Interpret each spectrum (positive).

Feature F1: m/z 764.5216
107.0917=5
116.0674=6
117.0700=12 C9H9+
133.1260=6
143.0851=8 C11H11+
145.0997=6
147.1164=11 C11H15+
157.1089=6
159.1170=9 C12H15+
161.1361=11
164.0114=9 C4H7NO4P+
185.1308=5
201.1511=6
226.9482=8
239.2420=14
240.2547=7
253.1890=6
313.2737=12 C19H37O3+
362.9522=6
386.2921=6 C21H40NO5+
623.4282=12
623.5012=100
624.5082=29 C37H71NO4P+
625.5125=13
727.4739=5
762.4227=5
Call: Level 3: PE 38:6 | C43H74NO8P | [M+H]+. Eluted at 10.8 min.

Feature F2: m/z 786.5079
120.9671=39
123.1174=5 C9H15+
145.9928=11
158.9636=6
159.1126=6
164.0087=100 C2H8NNaO4P+
169.1008=5 C13H13+
184.0751=17
212.1051=7
226.9537=11
239.2389=7 C16H31O+
308.8844=5
415.2257=11
433.1723=7 C21H31NaO6P+
487.2231=7 C25H37NaO6P+
623.4226=9 C37H61NaO4P+
623.5042=36
624.4973=17
625.4728=6
625.5143=7
645.3531=7 C34H55NaO8P+
645.4844=100
646.3923=6 C36H57NO7P+
646.4868=50
647.4937=7
743.4553=34
744.4498=13
786.5103=20 C43H74NNaO8P+ precursor
Call: Composition C43H74NNaO8P+; not identified further. Class: Glycerophospholipids. Eluted at 11.9 min.

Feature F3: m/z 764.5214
119.0848=6 C9H11+
133.1032=6
145.0960=5
159.1188=5
161.1336=7 C12H17+
164.0084=13
201.1586=7
226.9523=11
239.2072=5
239.2361=8 C16H31O+
313.2723=8 C19H37O3+
354.2849=8
385.2714=5
623.5012=100
624.4047=5 C34H59NO7P+
624.5042=53
625.5186=6 C41H69O4+
Call: phosphatidylethanolamine; PE 38:6; C43H74NO8P; [M+H]+. Eluted at 12.1 min.

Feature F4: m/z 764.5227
95.0870=5 C7H11+
131.0845=4 C10H11+
164.0105=4 C4H7NO4P+
239.2350=9 C16H31O+
313.2706=12
354.2760=9 C17H41NO4P+
385.2699=5 C18H42O6P+
621.4858=6
623.5016=100
624.5055=46
625.5089=10
Call: [M+H]+ of PE 38:6, C43H74NO8P (rule-based lipid annotation). Eluted at 12.2 min.

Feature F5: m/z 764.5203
95.0863=5 C7H11+
105.0695=6 C8H9+
117.0706=5 C9H9+
119.0877=6
120.9671=20
131.0852=6 C10H11+
143.0833=4
145.0984=4
164.0079=40
184.0701=4
201.1651=5 C15H21+
216.9222=4
226.9484=13
239.2345=9
313.2696=20
314.2751=6
354.2739=7 C17H41NO4P+
385.2728=7
599.4976=13
600.5018=7 C38H66NO4+
621.4844=37
622.4857=21
623.4999=100
624.5064=57 C37H71NO4P+
625.5117=15
719.4625=16 C41H68O8P+
720.4611=6 C40H67NO8P+
762.5016=13
Call: Level 3: PE 38:6 | C43H74NO8P | [M+H]+. Eluted at 12.2 min.

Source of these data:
Source given for the study: animalia
Instrument: maXis
Preparation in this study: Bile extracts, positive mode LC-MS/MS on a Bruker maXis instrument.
Material: bile
Method: positive mode LC-MS/MS, maXis
Study: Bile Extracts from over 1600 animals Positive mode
Tags: Bile Acids, Animals, Bile Salts
Accession: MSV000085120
